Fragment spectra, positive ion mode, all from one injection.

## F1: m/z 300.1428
peak 300.1427 45 <C14H22NO6+ (precursor)> | peak 138.0902 17 <C8H12NO+ (loss of C6H10O5)> | peak 122.0687 8 | peak 121.0639 100 <C8H9O+ (loss of C6H13NO5)> | peak 85.0277 2
Result: C14H22NO6+; most likely C14H21NO6 as [M+H]+. No structure assigned. RT = 22 s.
Candidates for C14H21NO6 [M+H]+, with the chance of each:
- 15% NCCc1ccc(OC2OC(CO)C(O)C(O)C2O)cc1 (in silico)
- 85% something else

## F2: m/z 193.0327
peak 176.0293 4 | peak 175.0222 38 <C6H7O6+ (loss of H2O)> | peak 165.0389 7 | peak 157.0124 56 <C6H5O5+ (loss of 2 H2O)> | peak 156.9056 2 | peak 149.0322 2 |
peak 147.0279 57 <C5H7O5+ (loss of CH2O2)> | peak 139.0007 61 | peak 129.0167 100 <C5H5O4+ (loss of CH2O2 + H2O)> | peak 114.9986 3 | peak 111.0066 12 <C5H3O3+ (loss of CH6O4)>
Result: C6H8O7, seen as [M+H]+. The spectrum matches Citric acid, O=C(O)CC(O)(CC(=O)O)C(=O)O (MSI level 2). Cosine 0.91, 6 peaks. RT = 22 s

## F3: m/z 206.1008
peak 206.1006 22 <C8H16NO5+ (precursor)> | peak 191.0168 4 | peak 189.0974 12 | peak 188.0901 100 <C8H14NO4+ (loss of H2O)> | peak 182.0191 3 | peak 160.0993 3 |
peak 147.0743 3 | peak 146.0803 53 <C6H12NO3+ (loss of C2H4O2)> | peak 144.0131 3 | peak 143.0878 6 | peak 142.0846 51 <C7H12NO2+ (loss of CH2O2 + H2O)> | peak 139.0357 3 |
peak 129.0532 6 <C6H9O3+ (loss of C2H7NO2)> | peak 101.0574 11 | peak 100.0741 6 <C5H10NO+ (loss of C3H6O4)> | peak 90.0591 4 | peak 85.0299 2 | peak 83.0496 3
Result: The ion is C8H16NO5+. RT = 23 s

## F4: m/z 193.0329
peak 193.0361 4 | peak 175.0236 33 <C6H7O6+ (loss of H2O)> | peak 166.0598 2 | peak 159.0187 2 | peak 157.0367 3 | peak 157.0104 58 |
peak 156.9731 2 | peak 156.0624 2 | peak 148.0194 2 | peak 147.1702 2 | peak 147.0269 40 <C5H7O5+ (loss of CH2O2)> | peak 140.0038 5 |
peak 139.0008 61 | peak 133.0214 3 | peak 130.9583 3 | peak 129.9735 2 | peak 129.0988 2 | peak 129.0168 100 <C5H5O4+ (loss of CH2O2 + H2O)> |
peak 127.9911 2 | peak 115.0007 3 | peak 111.0040 11 | peak 87.0075 2
Result: Citric acid, C6H8O7, [M+H]+, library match (level 2). SMILES O=C(O)CC(O)(CC(=O)O)C(=O)O. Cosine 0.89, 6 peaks. RT = 23 s

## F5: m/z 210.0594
peak 210.0592 76 <C6H12NO7+ (precursor)> | peak 208.0258 11 | peak 203.0093 13 | peak 200.0455 7 | peak 200.0285 8 | peak 198.0086 37 |
peak 193.0334 100 <C6H9O7+ (loss of NH3)> | peak 192.0555 8 | peak 191.0389 7 | peak 190.9973 8 | peak 189.0012 73 | peak 179.0461 10 |
peak 176.9815 16 | peak 176.0104 26 | peak 175.0234 90 <C6H7O6+ (loss of H2O + NH3)> | peak 168.0031 10 | peak 165.0248 9 | peak 157.0084 23 |
peak 153.0124 16 | peak 147.0271 69 <C5H7O5+ (loss of CH5NO2)> | peak 143.0061 14 | peak 140.1254 8 | peak 139.0054 17 | peak 134.0048 9 |
peak 129.0172 42 <C5H5O4+ (loss of CH7NO3)> | peak 120.0070 8 | peak 106.0240 8 | peak 98.9771 7
Result: The ion is C6H12NO7+. RT = 24 s

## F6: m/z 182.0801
peak 182.0800 100 <C9H12NO3+ (precursor)> | peak 166.0551 3 | peak 165.0535 74 <C9H9O3+ (loss of NH3)> | peak 147.0432 9 <C9H7O2+ (loss of H2O + NH3)> | peak 141.9569 2 | peak 137.0790 5 |
peak 136.0746 76 <C8H10NO+ (loss of CH2O2)> | peak 124.0458 2 | peak 123.0426 19 <C7H7O2+ (loss of C2H5NO)> | peak 119.0486 14 <C8H7O+ (loss of CH5NO2)> | peak 95.0477 3
Result: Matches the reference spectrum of Tyrosine. Formula C9H11NO3, ion [M+H]+, structure O=C(O)C(N)Cc1ccc(O)cc1. Belongs to Organic acids and derivatives / Carboxylic acids and derivatives. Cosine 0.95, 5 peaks. RT = 26 s

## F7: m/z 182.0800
peak 182.0791 100 <C9H12NO3+ (precursor)> | peak 170.0491 10 | peak 166.0604 8 | peak 165.0541 77 <C9H9O3+ (loss of NH3)> | peak 160.0273 2 | peak 159.9700 7 |
peak 158.1942 2 | peak 152.0222 2 | peak 147.0430 12 <C9H7O2+ (loss of H2O + NH3)> | peak 141.9572 7 | peak 137.0787 4 | peak 136.0746 100 <C8H10NO+ (loss of CH2O2)> |
peak 135.0766 2 | peak 129.9751 2 | peak 124.0470 3 | peak 123.0423 32 <C7H7O2+ (loss of C2H5NO)> | peak 120.0518 2 | peak 119.0486 21 <C8H7O+ (loss of CH5NO2)> |
peak 115.9917 2
Result: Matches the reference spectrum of Tyrosine. Formula C9H11NO3, ion [M+H]+, structure NC(Cc1ccc(O)cc1)C(=O)O. Compound class: Carboxylic acids and derivatives. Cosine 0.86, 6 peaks. RT = 28 s

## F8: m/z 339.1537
peak 339.1551 55 <C16H23N2O6+ (precursor)> | peak 337.1051 18 | peak 328.0886 2 | peak 322.1288 28 <C16H20NO6+ (loss of NH3)> | peak 322.0926 2 | peak 310.1032 3 |
peak 210.0731 2 | peak 197.1240 3 | peak 179.0242 2 | peak 178.0472 4 | peak 177.0968 12 | peak 176.0913 2 |
peak 174.0734 2 | peak 161.0782 17 | peak 160.0744 100 <C10H10NO+ (loss of C6H13NO5)> | peak 157.0460 2 | peak 149.0236 3 | peak 148.0690 4 |
peak 145.0507 4 | peak 142.0634 2 | peak 117.0547 4 | peak 115.0524 4
Result: C16H23N2O6+; most likely C16H22N2O6 as [M+H]+. No structure assigned. RT = 33 s.
Candidates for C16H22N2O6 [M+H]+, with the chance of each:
- 9% NCCc1c[nH]c2ccc(OC3OC(CO)C(O)C(O)C3O)cc12 (in silico)
- 3% NCCc1cn(C2CC(O)C(O)C(O)(CO)O2)c2ccc(O)cc12
- 3% NCCc1c[nH]c2cc(OC3OC(CO)C(O)C(O)C3O)ccc12 (in silico)
- 85% something else

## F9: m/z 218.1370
peak 218.1355 100 <C10H20NO4+ (precursor)> | peak 203.0484 7 | peak 190.9974 5 | peak 172.0951 5 <C8H14NO3+ (loss of C2H6O)> | peak 171.0777 7 | peak 165.9996 5 |
peak 162.0176 2 | peak 161.9995 3 | peak 161.1319 6 | peak 160.0709 8 | peak 159.0643 14 <C7H11O4+ (loss of C3H9N)> | peak 157.0737 3 |
peak 157.0382 4 | peak 154.0563 4 | peak 153.0709 6 | peak 141.0195 5 | peak 133.0264 5 | peak 128.0712 4 |
peak 110.0949 3 <C7H12N+ (loss of C3H8O4)> | peak 85.0276 39 <C4H5O2+ (loss of C6H15NO2)>
Result: The ion is C10H20NO4+. RT = 34 s

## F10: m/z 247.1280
peak 247.1286 100 <C10H19N2O5+ (precursor)> | peak 233.0918 2 | peak 232.0845 2 | peak 230.0980 9 | peak 229.1183 5 <C10H17N2O4+ (loss of H2O)> | peak 229.0822 10 |
peak 225.0340 2 | peak 224.7681 2 | peak 220.1817 2 | peak 218.0639 2 | peak 202.1070 2 <C9H16NO4+ (loss of CH3NO)> | peak 201.1084 2 |
peak 196.0636 2 | peak 195.0140 3 | peak 190.0606 2 | peak 189.0439 3 | peak 185.0977 3 | peak 184.0968 10 <C9H14NO3+ (loss of CH5NO2)> |
peak 183.9745 2 | peak 180.0408 2 | peak 174.0891 2 | peak 156.1038 2 | peak 130.0490 10 <C5H8NO3+ (loss of C5H11NO2)> | peak 119.0791 5 |
peak 118.0847 47 <C5H12NO2+ (loss of C5H7NO3)> | peak 85.0304 2 | peak 84.0433 4 <C4H6NO+ (loss of C6H13NO4)> | peak 76.0393 2
Result: C10H19N2O5+; most likely C10H18N2O5 as [M+H]+. No structure assigned. Likely class: Carboxylic acids and derivatives. RT = 46 s.
Candidates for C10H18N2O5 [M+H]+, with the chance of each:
- 37% gamma-glutamylvaline, CC(C)C(NC(=O)CCC(N)C(=O)O)C(=O)O
- 18% 2-amino-5-[[(1S)-1-carboxybutyl]amino]-5-oxopentanoic acid, CCCC(NC(=O)CCC(N)C(=O)O)C(=O)O
- 45% something else

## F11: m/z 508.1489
peak 508.1496 11 <C20H30NO12S+ (precursor)> | peak 457.4176 4 | peak 429.9298 4 | peak 428.0056 4 | peak 387.1306 4 | peak 383.0619 6 <C13H19O11S+ (loss of C7H11NO)> |
peak 346.0971 22 <C10H20NO12+ (loss of C10H10S)> | peak 341.0843 5 | peak 315.2659 4 | peak 288.0866 4 | peak 284.0838 4 | peak 284.0536 4 |
peak 281.0766 9 | peak 279.1458 5 | peak 272.0342 7 | peak 263.0842 4 | peak 227.0739 4 | peak 226.0805 19 |
peak 226.0492 4 <C13H8NO3+> | peak 225.0741 100 <C11H13O5+> | peak 184.0587 4 | peak 183.0643 38 <C9H11O4+> | peak 181.0649 4 | peak 177.0490 4 |
peak 155.0686 20 <C8H11O3+> | peak 147.0755 4 | peak 123.0422 12 <C7H7O2+> | peak 122.0236 12 <C6H4NO2+>
Result: C20H30NO12S+; most likely C20H29NO12S as [M+H]+. No structure assigned. RT = 53 s.
Candidates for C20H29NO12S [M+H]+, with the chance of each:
- 11% COc1cc(C(CC(=O)O)SCC(N)C(=O)OC2OC(CO)C(O)C(O)C2O)cc(OC)c1O (in silico)
- 3% COc1cc(C(CC(=O)OC2OC(CO)C(O)C(O)C2O)SCC(N)C(=O)O)cc(OC)c1O (in silico)
- 86% something else

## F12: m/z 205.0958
peak 205.0955 28 <C11H13N2O2+ (precursor)> | peak 189.0701 16 | peak 188.0701 100 <C11H10NO2+ (loss of NH3)> | peak 188.0074 3 | peak 170.0606 10 | peak 160.0749 3 <C10H10NO+ (loss of CH3NO)> |
peak 159.0908 14 <C10H11N2+ (loss of CH2O2)> | peak 147.0639 3 | peak 146.0592 45 <C9H8NO+ (loss of C2H5NO)> | peak 145.0833 2 | peak 144.0818 10 | peak 143.0680 6 |
peak 133.0856 2 | peak 128.0646 3 | peak 118.0627 9
Result: Neutral formula C11H12N2O2 ([M+H]+); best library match Tryptophan, SMILES NC(Cc1c[nH]c2ccccc12)C(=O)O. Alternative with the same formula: O=C(O)CNCc1c[nH]c2ccccc12. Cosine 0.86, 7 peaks. RT = 80 s

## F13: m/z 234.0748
peak 234.0748 100 <C12H12NO4+ (precursor)> | peak 224.0781 1 | peak 190.0838 3 <C11H12NO2+ (loss of CO2)> | peak 189.0773 4 <C11H11NO2+•> | peak 188.0695 6 <C11H10NO2+ (loss of CH2O2)> | peak 176.0640 1 |
peak 175.0618 4 <C10H9NO2+•> | peak 174.0545 10 <C10H8NO2+ (loss of C2H4O2)> | peak 173.0765 1 | peak 172.0743 7 <C11H10NO+ (loss of CH2O3)> | peak 162.0533 1 <C9H8NO2+ (loss of C3H4O2)> | peak 160.0735 1 <C10H10NO+ (loss of C2H2O3)> |
peak 146.0604 2 | peak 144.0799 3 <C10H10N+ (loss of C2H2O4)> | peak 132.0796 2 <C9H10N+ (loss of C3H2O4)>
Result: C12H12NO4+; most likely C12H11NO4 as [M+H]+. No structure assigned. RT = 82 s

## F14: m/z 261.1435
peak 261.1430 100 <C11H21N2O5+ (precursor)> | peak 245.1207 4 | peak 244.1172 17 <C11H18NO5+ (loss of NH3)> | peak 243.1317 2 <C11H19N2O4+ (loss of H2O)> | peak 242.1026 4 | peak 241.9030 2 |
peak 230.0529 2 | peak 225.0891 2 | peak 224.0930 2 | peak 224.0546 2 | peak 215.1357 2 | peak 198.1140 16 |
peak 197.0990 2 | peak 190.0839 2 | peak 169.0829 2 | peak 157.0966 2 | peak 147.0434 5 | peak 143.0335 2 |
peak 142.0488 4 <C6H8NO3+ (loss of C5H13NO2)> | peak 133.1038 5 | peak 132.1000 38 <C6H14NO2+ (loss of C5H7NO3)> | peak 130.0488 6 <C5H8NO3+ (loss of C6H13NO2)> | peak 127.0395 2 | peak 116.0708 2 |
peak 109.0265 4 | peak 97.0673 2 | peak 86.0961 18 <C5H12N+ (loss of C6H9NO5)> | peak 84.0434 11 <C4H6NO+ (loss of C7H15NO4)>
Result: Level 3: C11H20N2O5 | [M+H]+ | gamma-Glutamylleucine or isomer | CC(C)CC(NC(=O)CCC(N)C(=O)O)C(=O)O. (Carboxylic acids and derivatives). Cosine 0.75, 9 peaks. RT = 82 s

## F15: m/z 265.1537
peak 265.1540 46 <C14H21N2O3+ (precursor)> | peak 248.1249 7 <C14H18NO3+ (loss of NH3)> | peak 178.0576 8 | peak 177.0541 100 <C10H9O3+ feruloyl acylium> | peak 149.0587 3 <C9H9O2+ (loss of C5H12N2O)> | peak 145.0277 22 <C9H5O2+ (loss of C5H16N2O)> |
peak 117.0318 2 <C8H5O+ (loss of C6H16N2O2)> | peak 89.1080 3
Result: Putatively Feruloylputrescine (C14H20N2O3, [M+H]+): O(C)c1cc(C=CC(=O)NCCCCN)ccc1O. RT = 92 s

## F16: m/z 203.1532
peak 203.1532 91 <C13H19N2+ (precursor)> | peak 145.0827 9 | peak 144.0797 100 <C10H10N+ (loss of C3H9N)> | peak 143.0709 2
Result: The ion is C13H19N2+. Likely class: Indoles and derivatives. RT = 96 s.
Candidates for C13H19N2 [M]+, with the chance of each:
- 30% N,N,N-trimethyltryptamine, C[N+](C)(C)CCc1c[nH]c2ccccc12
- 70% something else

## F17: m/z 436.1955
peak 436.1958 100 <C22H30NO8+ (precursor)> | peak 276.1157 2 | peak 275.1469 6 | peak 274.1427 30 <C16H20NO3+ (loss of C6H10O5)> | peak 258.1139 2 | peak 257.1373 8 |
peak 256.1326 75 <C16H18NO2+ (loss of C6H12O6)> | peak 227.0878 2 | peak 226.0853 6 <C14H12NO2+> | peak 224.1057 8 <C15H14NO+> | peak 216.1019 2 | peak 204.0666 3 |
peak 203.0892 3 | peak 202.0846 33 <C12H12NO2+> | peak 193.0454 2 | peak 190.0854 3 <C11H12NO2+> | peak 176.0702 2 | peak 172.0735 8 <C11H10NO+> |
peak 144.0806 4 <C10H10N+> | peak 127.0359 2 | peak 85.0276 2
Result: C22H30NO8+; most likely C22H29NO8 as [M+H]+. No structure assigned. RT = 98 s

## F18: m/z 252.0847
peak 252.0822 44 <C12H14NO5+ (precursor)> | peak 243.0725 2 | peak 234.0747 26 <C12H12NO4+ (loss of H2O)> | peak 232.0438 2 | peak 206.0809 4 <C11H12NO3+ (loss of CH2O2)> | peak 135.0483 3 |
peak 134.0434 100 <C4H8NO4+ (loss of C8H6O)> | peak 116.0334 9 <C4H6NO3+ (loss of C8H8O2)> | peak 91.0531 27 <C7H7+ (loss of C5H7NO5)> | peak 88.0378 14 <C3H6NO2+ (loss of C9H8O3)>
Result: [M+H]+ of C12H13NO5. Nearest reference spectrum Phenylacetylaspartic acid, O=C(O)CC(NC(=O)Cc1ccccc1)C(=O)O; the fit is partial, so an isomer is as likely. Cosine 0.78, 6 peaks. RT = 104 s

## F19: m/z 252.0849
peak 252.0825 17 <C12H14NO5+ (precursor)> | peak 248.0983 6 | peak 248.0478 4 | peak 244.1160 5 | peak 243.0494 6 | peak 242.0578 11 |
peak 235.1101 4 | peak 235.0768 9 | peak 234.0724 18 | peak 228.0603 8 | peak 218.7465 4 | peak 216.9322 5 |
peak 203.0202 16 | peak 196.9702 4 | peak 192.0638 63 <C10H10NO3+ (loss of C2H4O2)> | peak 163.0681 4 | peak 161.0125 11 | peak 149.0595 35 <C9H9O2+ (loss of C3H5NO3)> |
peak 147.0450 23 | peak 145.0263 5 <C9H5O2+ (loss of C3H9NO3)> | peak 142.9989 4 | peak 135.0787 6 <C9H11O+ (loss of C3H3NO4)> | peak 131.0470 21 | peak 122.9974 4 |
peak 107.0485 89 <C7H7O+ (loss of C5H7NO4)> | peak 104.0336 100 <C3H6NO3+ (loss of C9H8O2)> | peak 91.0561 4 | peak 79.0523 10
Result: C12H14NO5+; most likely C12H13NO5 as [M+H]+. No structure assigned. RT = 107 s.
Candidates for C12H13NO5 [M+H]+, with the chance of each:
- 21% O=C(O)CC(=O)NC(CC(=O)O)c1ccccc1 (in silico)
- 79% something else

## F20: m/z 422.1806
peak 422.1791 100 <C21H28NO8+ (precursor)> | peak 420.1225 2 | peak 345.1357 2 | peak 320.1806 2 | peak 315.1147 4 | peak 300.0510 2 |
peak 297.0911 2 | peak 261.1291 7 | peak 260.1279 38 <C15H18NO3+ (loss of C6H10O5)> | peak 243.1184 9 | peak 242.1160 71 <C15H16NO2+ (loss of C6H12O6)> | peak 224.1078 2 |
peak 212.0733 6 | peak 211.0903 2 | peak 210.0904 13 <C14H12NO+> | peak 200.0671 2 | peak 199.0964 7 <C10H15O4+> | peak 195.1010 2 |
peak 192.0640 3 | peak 189.0733 2 | peak 188.0702 29 <C11H10NO2+> | peak 184.0769 2 | peak 176.0712 6 | peak 168.0739 2 |
peak 159.0456 2 | peak 158.1008 2 | peak 130.0645 4 <C9H8N+> | peak 85.0280 9 <C4H5O2+>
Result: C21H28NO8+; most likely C21H27NO8 as [M+H]+. No structure assigned. Likely class: Quinolines and derivatives. RT = 109 s.
Candidates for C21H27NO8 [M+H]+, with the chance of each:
- 12% COc1c2c(nc3ccccc13)OC(C)(C)C(OC1OC(CO)C(O)C(O)C1O)C2 (in silico)
- 88% something else

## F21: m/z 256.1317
peak 256.1324 100 <C16H18NO2+ (precursor)> | peak 241.1067 5 <C15H15NO2+•> | peak 229.0465 3 | peak 228.1017 2 <C14H14NO2+ (loss of C2H4)> | peak 227.0881 4 | peak 226.1219 2 <C15H16NO+ (loss of CH2O)> |
peak 226.0843 31 <C14H12NO2+ (loss of C2H6)> | peak 225.1092 2 | peak 224.1040 10 <C15H14NO+ (loss of CH4O)> | peak 214.0889 2 | peak 212.1040 3 <C14H14NO+ (loss of C2H4O)> | peak 211.0569 1 |
peak 209.0794 2 | peak 208.0733 2 <C14H10NO+ (loss of C2H8O)> | peak 202.0839 3 <C12H12NO2+ (loss of C4H6)> | peak 200.7946 2 | peak 198.0861 2 | peak 194.0957 4 <C14H12N+ (loss of C2H6O2)> |
peak 190.1007 2 | peak 181.0843 4 | peak 177.0036 2 | peak 176.0701 4 <C10H10NO2+ (loss of C6H8)> | peak 172.0744 3 <C11H10NO+ (loss of C5H8O)> | peak 160.0347 1 |
peak 158.9951 3 | peak 151.0390 3 | peak 127.9454 2 | peak 126.0262 2
Result: The ion is C16H18NO2+. RT = 113 s.
Candidates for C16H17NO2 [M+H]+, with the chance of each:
- 16% N-Methylschinifoline, C=C(C)C=Cc1c(OC)c2ccccc2n(C)c1=O
- 84% something else

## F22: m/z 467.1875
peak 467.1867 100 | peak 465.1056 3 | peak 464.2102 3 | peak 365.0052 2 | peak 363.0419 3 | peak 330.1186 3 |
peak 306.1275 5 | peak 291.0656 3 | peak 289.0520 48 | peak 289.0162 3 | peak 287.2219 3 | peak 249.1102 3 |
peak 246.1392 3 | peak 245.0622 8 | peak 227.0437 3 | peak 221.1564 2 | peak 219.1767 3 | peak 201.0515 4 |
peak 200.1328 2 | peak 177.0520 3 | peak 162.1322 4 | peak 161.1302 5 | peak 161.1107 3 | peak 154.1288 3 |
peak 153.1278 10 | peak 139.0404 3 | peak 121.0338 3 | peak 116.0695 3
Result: Unknown. RT = 115 s

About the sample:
Source: Citrus sinensis
MS platform: maXis 4G
Preparation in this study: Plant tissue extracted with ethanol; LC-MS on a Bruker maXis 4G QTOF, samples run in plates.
Hlb disease rating: 3
Material: Roots
Health: Sick
Genotype: rootstock: Sour Orange
Strain: Parson Brown
Title: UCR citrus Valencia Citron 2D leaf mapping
